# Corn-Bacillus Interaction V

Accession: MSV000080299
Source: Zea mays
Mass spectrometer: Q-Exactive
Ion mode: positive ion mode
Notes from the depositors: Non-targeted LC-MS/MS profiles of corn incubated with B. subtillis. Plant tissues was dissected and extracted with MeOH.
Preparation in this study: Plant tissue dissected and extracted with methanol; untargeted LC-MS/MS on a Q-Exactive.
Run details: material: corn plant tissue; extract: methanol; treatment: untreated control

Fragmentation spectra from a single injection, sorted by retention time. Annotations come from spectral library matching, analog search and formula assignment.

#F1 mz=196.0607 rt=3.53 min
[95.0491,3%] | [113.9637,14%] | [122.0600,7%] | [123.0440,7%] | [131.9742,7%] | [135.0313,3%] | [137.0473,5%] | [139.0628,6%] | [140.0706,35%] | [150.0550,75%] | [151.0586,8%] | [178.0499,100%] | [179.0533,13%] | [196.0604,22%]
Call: C9H10NO4+; most likely C9H9NO4 as [M+H]+. No structure assigned.
Structure candidates for C9H9NO4 [M+H]+, most likely first: 2-Hydroxy-7-methoxy-2H-1,4-benzoxazin-3(4H)-one, COc1ccc2c(c1)OC(O)C(=O)N2 (42%); other (58%)
Assigned peaks: m/z 122.0600 C7H8NO+ (C2H2O3 lost); m/z 123.0440 C7H7O2+ (C2H3NO2 lost); m/z 140.0706 C7H10NO2+ (C2O2 lost); m/z 150.0550 C8H8NO2+ (CH2O2 lost); m/z 178.0499 C9H8NO3+ (H2O lost); m/z 196.0604 precursor

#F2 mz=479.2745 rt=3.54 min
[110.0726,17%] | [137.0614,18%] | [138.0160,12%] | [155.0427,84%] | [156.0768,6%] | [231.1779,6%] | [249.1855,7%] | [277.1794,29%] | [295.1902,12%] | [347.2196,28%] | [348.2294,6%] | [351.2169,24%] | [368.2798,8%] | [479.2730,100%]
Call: Not annotated.

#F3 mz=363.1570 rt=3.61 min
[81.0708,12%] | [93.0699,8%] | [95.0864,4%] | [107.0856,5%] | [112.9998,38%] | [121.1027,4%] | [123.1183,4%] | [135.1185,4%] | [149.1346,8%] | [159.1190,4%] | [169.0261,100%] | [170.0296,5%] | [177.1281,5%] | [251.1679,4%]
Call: Unknown.

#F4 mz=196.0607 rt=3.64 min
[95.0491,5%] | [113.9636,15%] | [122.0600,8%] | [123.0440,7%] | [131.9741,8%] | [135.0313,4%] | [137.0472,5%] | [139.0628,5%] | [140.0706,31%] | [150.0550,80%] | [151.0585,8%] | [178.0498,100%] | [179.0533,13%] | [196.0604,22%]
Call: Composition C9H10NO4+; not identified further.
Assigned peaks: m/z 95.0491 C6H7O+; m/z 122.0600 C7H8NO+ (C2H2O3 lost); m/z 123.0440 C7H7O2+ (C2H3NO2 lost); m/z 140.0706 C7H10NO2+ (C2O2 lost); m/z 150.0550 C8H8NO2+ (CH2O2 lost); m/z 178.0498 C9H8NO3+ (H2O lost); m/z 196.0604 precursor

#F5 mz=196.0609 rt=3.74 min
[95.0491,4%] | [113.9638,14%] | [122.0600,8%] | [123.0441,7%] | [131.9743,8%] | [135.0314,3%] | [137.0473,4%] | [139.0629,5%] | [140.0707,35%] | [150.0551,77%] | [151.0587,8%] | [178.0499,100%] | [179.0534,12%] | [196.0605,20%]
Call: Composition C9H10NO4+; not identified further.
Assigned peaks: m/z 122.0600 C7H8NO+ (C2H2O3 lost); m/z 123.0441 C7H7O2+ (C2H3NO2 lost); m/z 140.0707 C7H10NO2+ (C2O2 lost); m/z 150.0551 C8H8NO2+ (CH2O2 lost); m/z 178.0499 C9H8NO3+ (H2O lost); m/z 196.0605 precursor

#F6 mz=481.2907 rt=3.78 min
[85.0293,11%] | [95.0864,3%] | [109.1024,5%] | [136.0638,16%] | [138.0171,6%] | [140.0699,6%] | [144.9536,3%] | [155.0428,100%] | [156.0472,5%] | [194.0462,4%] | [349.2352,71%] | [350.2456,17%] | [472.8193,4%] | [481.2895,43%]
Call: Unassigned.

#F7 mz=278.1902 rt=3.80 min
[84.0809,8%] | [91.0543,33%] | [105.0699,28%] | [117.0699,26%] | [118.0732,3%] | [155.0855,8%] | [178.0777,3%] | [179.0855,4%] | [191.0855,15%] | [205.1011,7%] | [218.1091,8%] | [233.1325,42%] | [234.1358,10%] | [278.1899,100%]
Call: C20H23N, seen as [M+H]+. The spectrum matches Amitriptyline, CN(C)CCC=C1c2ccccc2CCc2ccccc21 (MSI level 2). Class: Benzenoids > Dibenzocycloheptenes.
Assigned peaks: m/z 84.0809 C5H10N+; m/z 91.0543 C7H7+ benzyl/tropylium; m/z 105.0699 C8H9+; m/z 117.0699 C9H9+; m/z 155.0855 C12H11+; m/z 179.0855 C14H11+ (C6H13N lost); m/z 191.0855 C15H11+ (C5H13N lost); m/z 205.1011 C16H13+ (C4H11N lost); m/z 218.1091 C17H14+•; m/z 233.1325 C18H17+ (C2H7N lost); m/z 278.1899 precursor

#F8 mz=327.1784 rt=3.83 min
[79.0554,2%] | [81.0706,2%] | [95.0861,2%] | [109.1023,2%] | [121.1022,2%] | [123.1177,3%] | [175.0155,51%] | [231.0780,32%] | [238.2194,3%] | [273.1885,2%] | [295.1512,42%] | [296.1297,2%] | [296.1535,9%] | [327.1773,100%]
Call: No confident match or formula.

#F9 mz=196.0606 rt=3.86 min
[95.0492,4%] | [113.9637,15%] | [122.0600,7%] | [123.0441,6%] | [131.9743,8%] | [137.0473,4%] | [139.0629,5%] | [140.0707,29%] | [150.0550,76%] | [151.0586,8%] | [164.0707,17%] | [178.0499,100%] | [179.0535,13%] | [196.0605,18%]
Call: C9H10NO4+; most likely C9H9NO4 as [M+H]+. No structure assigned.
Structure candidates for C9H9NO4 [M+H]+, most likely first: 2-Hydroxy-7-methoxy-2H-1,4-benzoxazin-3(4H)-one, COc1ccc2c(c1)OC(O)C(=O)N2 (42%); other (58%)
Assigned peaks: m/z 122.0600 C7H8NO+ (C2H2O3 lost); m/z 123.0441 C7H7O2+ (C2H3NO2 lost); m/z 140.0707 C7H10NO2+ (C2O2 lost); m/z 150.0550 C8H8NO2+ (CH2O2 lost); m/z 178.0499 C9H8NO3+ (H2O lost); m/z 196.0605 precursor

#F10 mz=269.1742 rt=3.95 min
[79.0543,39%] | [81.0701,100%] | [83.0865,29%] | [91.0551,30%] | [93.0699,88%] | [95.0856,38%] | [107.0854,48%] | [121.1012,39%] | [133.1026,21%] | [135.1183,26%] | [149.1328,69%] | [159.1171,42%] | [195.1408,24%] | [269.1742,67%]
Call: Composition C15H25O4+; not identified further.
Assigned peaks: m/z 79.0543 C6H7+; m/z 81.0701 C6H9+; m/z 91.0551 C7H7+; m/z 93.0699 C7H9+; m/z 95.0856 C7H11+; m/z 107.0854 C8H11+; m/z 121.1012 C9H13+; m/z 149.1328 C11H17+; m/z 159.1171 C12H15+; m/z 269.1742 precursor

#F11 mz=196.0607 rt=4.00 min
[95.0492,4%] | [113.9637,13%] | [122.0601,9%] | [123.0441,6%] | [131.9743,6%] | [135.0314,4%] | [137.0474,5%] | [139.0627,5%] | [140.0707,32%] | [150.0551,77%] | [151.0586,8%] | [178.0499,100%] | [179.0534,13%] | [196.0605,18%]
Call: C9H10NO4+; most likely C9H9NO4 as [M+H]+. No structure assigned.
Structure candidates for C9H9NO4 [M+H]+, most likely first: 2-Hydroxy-7-methoxy-2H-1,4-benzoxazin-3(4H)-one, COc1ccc2c(c1)OC(O)C(=O)N2 (42%); other (58%)
Assigned peaks: m/z 95.0492 C6H7O+; m/z 122.0601 C7H8NO+ (C2H2O3 lost); m/z 123.0441 C7H7O2+ (C2H3NO2 lost); m/z 140.0707 C7H10NO2+ (C2O2 lost); m/z 150.0551 C8H8NO2+ (CH2O2 lost); m/z 178.0499 C9H8NO3+ (H2O lost); m/z 196.0605 precursor

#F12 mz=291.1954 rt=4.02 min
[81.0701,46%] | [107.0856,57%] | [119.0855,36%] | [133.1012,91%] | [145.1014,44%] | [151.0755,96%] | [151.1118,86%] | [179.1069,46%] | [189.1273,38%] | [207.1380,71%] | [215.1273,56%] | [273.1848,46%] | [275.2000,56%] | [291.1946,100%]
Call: Composition C18H27O3+; not identified further.
Assigned peaks: m/z 81.0701 C6H9+; m/z 107.0856 C8H11+; m/z 119.0855 C9H11+; m/z 133.1012 C10H13+; m/z 145.1014 C11H13+; m/z 151.0755 C9H11O2+; m/z 151.1118 C10H15O+; m/z 179.1069 C11H15O2+; m/z 189.1273 C13H17O+; m/z 207.1380 C13H19O2+ (C5H8O lost); m/z 273.1848 C18H25O2+ (H2O lost); m/z 291.1946 precursor

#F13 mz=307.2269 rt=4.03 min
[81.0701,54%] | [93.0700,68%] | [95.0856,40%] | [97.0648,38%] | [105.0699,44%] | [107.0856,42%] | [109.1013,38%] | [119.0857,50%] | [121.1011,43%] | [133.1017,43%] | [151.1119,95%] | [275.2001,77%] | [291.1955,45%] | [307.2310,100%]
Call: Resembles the [M+H-2H2O]+ spectrum of FA 18:2;O3 (m/z 293.2111); the precursor differs by +CH2. (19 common, 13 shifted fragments) Ion formula C19H31O3+. The scaffold is a hypothesis.
Assigned peaks: m/z 81.0701 C6H9+; m/z 93.0700 C7H9+; m/z 95.0856 C7H11+; m/z 97.0648 C6H9O+; m/z 105.0699 C8H9+; m/z 107.0856 C8H11+; m/z 109.1013 C8H13+; m/z 119.0857 C9H11+; m/z 121.1011 C9H13+; m/z 133.1017 C10H13+; m/z 151.1119 C10H15O+; m/z 275.2001 C18H27O2+ (CH4O lost)

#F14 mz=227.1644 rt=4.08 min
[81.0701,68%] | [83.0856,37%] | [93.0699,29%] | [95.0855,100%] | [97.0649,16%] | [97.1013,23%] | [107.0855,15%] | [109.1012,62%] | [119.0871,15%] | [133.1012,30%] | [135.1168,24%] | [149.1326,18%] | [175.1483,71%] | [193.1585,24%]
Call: Composition C13H23O3+; not identified further.
Assigned peaks: m/z 81.0701 C6H9+; m/z 83.0856 C6H11+; m/z 93.0699 C7H9+; m/z 95.0855 C7H11+; m/z 97.0649 C6H9O+; m/z 97.1013 C7H13+; m/z 107.0855 C8H11+; m/z 109.1012 C8H13+; m/z 133.1012 C10H13+ (C3H10O3 lost); m/z 135.1168 C10H15+ (C3H8O3 lost); m/z 149.1326 C11H17+ (C2H6O3 lost)

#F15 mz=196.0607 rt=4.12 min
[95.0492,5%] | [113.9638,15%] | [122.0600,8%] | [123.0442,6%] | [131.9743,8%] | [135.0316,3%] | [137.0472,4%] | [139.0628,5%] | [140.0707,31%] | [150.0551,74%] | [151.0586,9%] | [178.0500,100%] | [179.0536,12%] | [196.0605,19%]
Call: C9H10NO4+; most likely C9H9NO4 as [M+H]+. No structure assigned.
Structure candidates for C9H9NO4 [M+H]+, most likely first: 2-Hydroxy-7-methoxy-2H-1,4-benzoxazin-3(4H)-one, COc1ccc2c(c1)OC(O)C(=O)N2 (42%); other (58%)
Assigned peaks: m/z 95.0492 C6H7O+; m/z 122.0600 C7H8NO+ (C2H2O3 lost); m/z 123.0442 C7H7O2+ (C2H3NO2 lost); m/z 140.0707 C7H10NO2+ (C2O2 lost); m/z 150.0551 C8H8NO2+ (CH2O2 lost); m/z 178.0500 C9H8NO3+ (H2O lost); m/z 196.0605 precursor

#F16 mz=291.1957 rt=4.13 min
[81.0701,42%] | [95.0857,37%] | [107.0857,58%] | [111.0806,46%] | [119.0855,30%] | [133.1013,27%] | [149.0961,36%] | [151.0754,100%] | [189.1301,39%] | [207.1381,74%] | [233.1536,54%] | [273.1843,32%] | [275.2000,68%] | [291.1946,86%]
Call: Composition C18H27O3+; not identified further.
Assigned peaks: m/z 81.0701 C6H9+; m/z 95.0857 C7H11+; m/z 107.0857 C8H11+; m/z 111.0806 C7H11O+; m/z 119.0855 C9H11+; m/z 133.1013 C10H13+; m/z 149.0961 C10H13O+; m/z 151.0754 C9H11O2+; m/z 207.1381 C13H19O2+ (C5H8O lost); m/z 233.1536 C15H21O2+ (C3H6O lost); m/z 273.1843 C18H25O2+ (H2O lost); m/z 291.1946 precursor

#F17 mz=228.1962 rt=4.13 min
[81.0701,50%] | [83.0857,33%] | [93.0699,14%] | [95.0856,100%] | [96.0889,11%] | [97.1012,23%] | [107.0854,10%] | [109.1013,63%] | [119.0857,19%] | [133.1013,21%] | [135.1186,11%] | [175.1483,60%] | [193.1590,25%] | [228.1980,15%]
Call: Composition C13H26NO2+; not identified further. Likely class: Fatty Acyls.
Assigned peaks: m/z 81.0701 C6H9+; m/z 83.0857 C6H11+; m/z 93.0699 C7H9+; m/z 95.0856 C7H11+; m/z 97.1012 C7H13+; m/z 107.0854 C8H11+; m/z 109.1013 C8H13+; m/z 119.0857 C9H11+; m/z 133.1013 C10H13+ (C3H13NO2 lost); m/z 175.1483 C13H19+ (2 H2O + NH3 lost); m/z 193.1590 C13H21O+ (H2O + NH3 lost); m/z 228.1980 precursor

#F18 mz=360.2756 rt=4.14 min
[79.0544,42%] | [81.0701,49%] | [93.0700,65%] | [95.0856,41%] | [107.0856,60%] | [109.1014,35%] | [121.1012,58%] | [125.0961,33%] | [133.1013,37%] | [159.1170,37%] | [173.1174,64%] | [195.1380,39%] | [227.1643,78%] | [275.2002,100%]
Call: C19H38NO5+; most likely C19H34O5 as [M+NH4]+. No structure assigned.
Assigned peaks: m/z 79.0544 C6H7+; m/z 81.0701 C6H9+; m/z 93.0700 C7H9+; m/z 95.0856 C7H11+; m/z 107.0856 C8H11+; m/z 109.1014 C8H13+; m/z 121.1012 C9H13+; m/z 125.0961 C8H13O+; m/z 133.1013 C10H13+; m/z 159.1170 C12H15+; m/z 173.1174 C9H17O3+; m/z 195.1380 C12H19O2+; m/z 227.1643 C13H23O3+; m/z 275.2002 C18H27O2+ (CH11NO3 lost)

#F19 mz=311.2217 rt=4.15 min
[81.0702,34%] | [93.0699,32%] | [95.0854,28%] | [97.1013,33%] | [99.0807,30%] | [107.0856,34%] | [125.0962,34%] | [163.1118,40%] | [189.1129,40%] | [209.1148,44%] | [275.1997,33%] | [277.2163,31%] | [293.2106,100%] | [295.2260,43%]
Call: Composition C18H31O4+; not identified further.
Assigned peaks: m/z 81.0702 C6H9+; m/z 93.0699 C7H9+; m/z 95.0854 C7H11+; m/z 97.1013 C7H13+; m/z 99.0807 C6H11O+; m/z 107.0856 C8H11+; m/z 125.0962 C8H13O+; m/z 163.1118 C11H15O+; m/z 189.1129 C9H17O4+; m/z 275.1997 C18H27O2+ (2 H2O lost); m/z 293.2106 C18H29O3+ (H2O lost)

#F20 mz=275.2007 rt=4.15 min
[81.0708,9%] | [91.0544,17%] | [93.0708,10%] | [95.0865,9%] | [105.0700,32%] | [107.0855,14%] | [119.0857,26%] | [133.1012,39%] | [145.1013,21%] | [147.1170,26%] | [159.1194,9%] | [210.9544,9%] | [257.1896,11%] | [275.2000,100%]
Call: Composition C18H27O2+; not identified further. Likely class: Fatty Acyls.
Assigned peaks: m/z 81.0708 C6H9+; m/z 91.0544 C7H7+; m/z 93.0708 C7H9+; m/z 105.0700 C8H9+; m/z 107.0855 C8H11+; m/z 119.0857 C9H11+; m/z 133.1012 C10H13+; m/z 145.1013 C11H13+; m/z 147.1170 C11H15+; m/z 257.1896 C18H25O+ (H2O lost); m/z 275.2000 precursor

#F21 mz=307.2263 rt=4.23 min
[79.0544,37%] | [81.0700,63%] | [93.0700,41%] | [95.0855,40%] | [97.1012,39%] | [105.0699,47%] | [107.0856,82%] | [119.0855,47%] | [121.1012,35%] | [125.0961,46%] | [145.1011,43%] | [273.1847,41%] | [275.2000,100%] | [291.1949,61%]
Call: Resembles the [M+H-H2O]+ spectrum of FA 18:3;O2 (m/z 293.2111); the precursor differs by +CH2. (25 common, 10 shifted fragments) Ion formula C19H31O3+. Most simply one more CH2 (methylated form or homolog), position undetermined. The link is tentative.
Assigned peaks: m/z 79.0544 C6H7+; m/z 81.0700 C6H9+; m/z 93.0700 C7H9+; m/z 95.0855 C7H11+; m/z 97.1012 C7H13+; m/z 105.0699 C8H9+; m/z 107.0856 C8H11+; m/z 119.0855 C9H11+; m/z 121.1012 C9H13+; m/z 125.0961 C8H13O+; m/z 145.1011 C11H13+; m/z 275.2000 C18H27O2+ (CH4O lost)

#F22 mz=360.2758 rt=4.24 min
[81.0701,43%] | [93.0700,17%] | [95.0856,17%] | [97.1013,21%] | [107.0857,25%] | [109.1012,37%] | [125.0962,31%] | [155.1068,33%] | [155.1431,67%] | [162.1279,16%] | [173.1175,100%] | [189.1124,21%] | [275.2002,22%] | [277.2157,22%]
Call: C19H38NO5+; most likely C19H34O5 as [M+NH4]+. No structure assigned. Likely class: Fatty Acyls.
Assigned peaks: m/z 81.0701 C6H9+; m/z 93.0700 C7H9+; m/z 95.0856 C7H11+; m/z 97.1013 C7H13+; m/z 107.0857 C8H11+; m/z 109.1012 C8H13+; m/z 125.0962 C8H13O+; m/z 155.1068 C9H15O2+; m/z 155.1431 C10H19O+; m/z 162.1279 C11H16N+; m/z 173.1175 C9H17O3+; m/z 189.1124 C9H17O4+; m/z 275.2002 C18H27O2+ (CH11NO3 lost); m/z 277.2157 C18H29O2+ (CH9NO3 lost)

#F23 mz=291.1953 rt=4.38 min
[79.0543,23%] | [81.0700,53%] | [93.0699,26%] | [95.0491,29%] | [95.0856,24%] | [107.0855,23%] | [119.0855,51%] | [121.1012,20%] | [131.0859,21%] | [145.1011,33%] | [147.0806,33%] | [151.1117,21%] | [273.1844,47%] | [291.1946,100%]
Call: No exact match. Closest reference: FA 18:2;O3 ([M+H-2H2O]+ 293.2111), shifted by -2.0157 (-H2). (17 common, 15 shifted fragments) Ion formula C18H27O3+. The scaffold is a hypothesis.
Assigned peaks: m/z 79.0543 C6H7+; m/z 81.0700 C6H9+; m/z 93.0699 C7H9+; m/z 95.0491 C6H7O+; m/z 95.0856 C7H11+; m/z 107.0855 C8H11+; m/z 119.0855 C9H11+; m/z 121.1012 C9H13+; m/z 131.0859 C10H11+; m/z 145.1011 C11H13+; m/z 147.0806 C10H11O+; m/z 151.1117 C10H15O+; m/z 273.1844 C18H25O2+ (H2O lost); m/z 291.1946 precursor

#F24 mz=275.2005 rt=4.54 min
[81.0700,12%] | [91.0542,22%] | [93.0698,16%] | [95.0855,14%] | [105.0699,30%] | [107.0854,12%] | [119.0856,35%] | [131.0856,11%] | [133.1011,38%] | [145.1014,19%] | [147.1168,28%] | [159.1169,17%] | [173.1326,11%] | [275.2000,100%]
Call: Composition C18H27O2+; not identified further. Likely class: Fatty Acyls.
Assigned peaks: m/z 81.0700 C6H9+; m/z 91.0542 C7H7+; m/z 93.0698 C7H9+; m/z 95.0855 C7H11+; m/z 105.0699 C8H9+; m/z 107.0854 C8H11+; m/z 119.0856 C9H11+; m/z 131.0856 C10H11+; m/z 133.1011 C10H13+; m/z 145.1014 C11H13+; m/z 147.1168 C11H15+; m/z 159.1169 C12H15+; m/z 173.1326 C13H17+; m/z 275.2000 precursor

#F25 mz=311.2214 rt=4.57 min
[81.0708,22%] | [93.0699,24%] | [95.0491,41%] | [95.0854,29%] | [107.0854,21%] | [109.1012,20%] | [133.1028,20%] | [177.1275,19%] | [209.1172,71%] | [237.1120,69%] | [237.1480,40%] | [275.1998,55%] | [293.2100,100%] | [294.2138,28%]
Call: Composition C18H31O4+; not identified further.
Assigned peaks: m/z 81.0708 C6H9+; m/z 93.0699 C7H9+; m/z 95.0491 C6H7O+; m/z 95.0854 C7H11+; m/z 107.0854 C8H11+; m/z 109.1012 C8H13+; m/z 177.1275 C12H17O+; m/z 209.1172 C12H17O3+; m/z 237.1480 C14H21O3+ (C4H10O lost); m/z 275.1998 C18H27O2+ (2 H2O lost); m/z 293.2100 C18H29O3+ (H2O lost)

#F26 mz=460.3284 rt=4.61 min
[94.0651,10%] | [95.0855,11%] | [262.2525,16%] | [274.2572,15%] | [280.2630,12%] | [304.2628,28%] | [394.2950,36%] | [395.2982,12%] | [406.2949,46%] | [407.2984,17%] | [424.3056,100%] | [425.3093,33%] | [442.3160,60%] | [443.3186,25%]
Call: Composition C24H46NO7+; not identified further.
Assigned peaks: m/z 94.0651 C6H8N+; m/z 95.0855 C7H11+; m/z 262.2525 C18H32N+; m/z 280.2630 C18H34NO+; m/z 394.2950 C23H40NO4+ (CH6O3 lost); m/z 406.2949 C24H40NO4+ (3 H2O lost); m/z 424.3056 C24H42NO5+ (2 H2O lost); m/z 442.3160 C24H44NO6+ (H2O lost)

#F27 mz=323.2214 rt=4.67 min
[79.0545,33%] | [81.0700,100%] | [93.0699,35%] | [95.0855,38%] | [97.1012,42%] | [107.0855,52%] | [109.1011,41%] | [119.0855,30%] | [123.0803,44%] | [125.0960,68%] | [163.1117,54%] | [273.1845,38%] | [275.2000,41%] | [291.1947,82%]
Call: Composition C19H31O4+; not identified further. Likely class: Fatty Acyls.
Assigned peaks: m/z 79.0545 C6H7+; m/z 81.0700 C6H9+; m/z 93.0699 C7H9+; m/z 95.0855 C7H11+; m/z 97.1012 C7H13+; m/z 107.0855 C8H11+; m/z 109.1011 C8H13+; m/z 119.0855 C9H11+; m/z 123.0803 C8H11O+; m/z 125.0960 C8H13O+; m/z 163.1117 C11H15O+; m/z 273.1845 C18H25O2+ (CH6O2 lost); m/z 275.2000 C18H27O2+ (CH4O2 lost); m/z 291.1947 C18H27O3+ (CH4O lost)

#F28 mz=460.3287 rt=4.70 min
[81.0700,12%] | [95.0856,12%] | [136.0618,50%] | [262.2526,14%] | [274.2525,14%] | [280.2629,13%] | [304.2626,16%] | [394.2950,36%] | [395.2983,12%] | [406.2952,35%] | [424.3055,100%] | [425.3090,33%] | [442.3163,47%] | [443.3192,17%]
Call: Composition C24H46NO7+; not identified further.
Assigned peaks: m/z 81.0700 C6H9+; m/z 95.0856 C7H11+; m/z 262.2526 C18H32N+; m/z 280.2629 C18H34NO+; m/z 394.2950 C23H40NO4+ (CH6O3 lost); m/z 406.2952 C24H40NO4+ (3 H2O lost); m/z 424.3055 C24H42NO5+ (2 H2O lost); m/z 442.3163 C24H44NO6+ (H2O lost)

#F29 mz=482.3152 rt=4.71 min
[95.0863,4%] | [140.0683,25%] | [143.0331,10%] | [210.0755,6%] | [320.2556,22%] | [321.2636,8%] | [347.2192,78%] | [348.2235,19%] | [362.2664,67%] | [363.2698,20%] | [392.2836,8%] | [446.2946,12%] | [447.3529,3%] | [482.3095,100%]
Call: No confident match or formula.

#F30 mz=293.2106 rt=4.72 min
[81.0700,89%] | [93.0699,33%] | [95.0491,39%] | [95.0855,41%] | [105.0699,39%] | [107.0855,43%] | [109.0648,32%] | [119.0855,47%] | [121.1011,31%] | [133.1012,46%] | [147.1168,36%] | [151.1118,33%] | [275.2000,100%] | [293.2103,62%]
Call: Composition C18H29O3+; not identified further. Likely class: Fatty Acyls.
Assigned peaks: m/z 81.0700 C6H9+; m/z 93.0699 C7H9+; m/z 95.0491 C6H7O+; m/z 95.0855 C7H11+; m/z 105.0699 C8H9+; m/z 107.0855 C8H11+; m/z 109.0648 C7H9O+; m/z 119.0855 C9H11+; m/z 121.1011 C9H13+; m/z 133.1012 C10H13+; m/z 147.1168 C11H15+; m/z 151.1118 C10H15O+; m/z 275.2000 C18H27O2+ (H2O lost); m/z 293.2103 precursor

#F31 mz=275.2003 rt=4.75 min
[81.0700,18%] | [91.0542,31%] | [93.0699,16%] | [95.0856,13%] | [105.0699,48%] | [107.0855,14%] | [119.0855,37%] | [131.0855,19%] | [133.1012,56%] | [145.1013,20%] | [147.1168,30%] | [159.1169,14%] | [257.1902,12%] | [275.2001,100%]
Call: Composition C18H27O2+; not identified further. Likely class: Fatty Acyls.
Assigned peaks: m/z 81.0700 C6H9+; m/z 91.0542 C7H7+; m/z 93.0699 C7H9+; m/z 95.0856 C7H11+; m/z 105.0699 C8H9+; m/z 107.0855 C8H11+; m/z 119.0855 C9H11+; m/z 131.0855 C10H11+; m/z 133.1012 C10H13+; m/z 145.1013 C11H13+; m/z 147.1168 C11H15+; m/z 159.1169 C12H15+; m/z 257.1902 C18H25O+ (H2O lost); m/z 275.2001 precursor

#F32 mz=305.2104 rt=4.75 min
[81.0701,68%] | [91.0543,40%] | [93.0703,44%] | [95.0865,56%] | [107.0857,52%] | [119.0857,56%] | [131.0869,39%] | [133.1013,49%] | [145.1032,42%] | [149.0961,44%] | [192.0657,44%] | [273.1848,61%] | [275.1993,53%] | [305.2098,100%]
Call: Composition C19H29O3+; not identified further.
Assigned peaks: m/z 81.0701 C6H9+; m/z 91.0543 C7H7+; m/z 93.0703 C7H9+; m/z 95.0865 C7H11+; m/z 107.0857 C8H11+; m/z 119.0857 C9H11+; m/z 133.1013 C10H13+; m/z 149.0961 C10H13O+; m/z 273.1848 C18H25O2+ (CH4O lost); m/z 275.1993 C18H27O2+ (CH2O lost); m/z 305.2098 precursor

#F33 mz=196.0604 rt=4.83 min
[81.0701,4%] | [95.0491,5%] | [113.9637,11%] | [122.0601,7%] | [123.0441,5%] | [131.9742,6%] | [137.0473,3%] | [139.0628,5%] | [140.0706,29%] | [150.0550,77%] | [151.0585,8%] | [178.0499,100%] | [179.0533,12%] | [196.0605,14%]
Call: C9H10NO4+; most likely C9H9NO4 as [M+H]+. No structure assigned.
Structure candidates for C9H9NO4 [M+H]+, most likely first: 2-Hydroxy-7-methoxy-2H-1,4-benzoxazin-3(4H)-one, COc1ccc2c(c1)OC(O)C(=O)N2 (42%); other (58%)
Assigned peaks: m/z 95.0491 C6H7O+; m/z 122.0601 C7H8NO+ (C2H2O3 lost); m/z 123.0441 C7H7O2+ (C2H3NO2 lost); m/z 140.0706 C7H10NO2+ (C2O2 lost); m/z 150.0550 C8H8NO2+ (CH2O2 lost); m/z 178.0499 C9H8NO3+ (H2O lost); m/z 196.0605 precursor
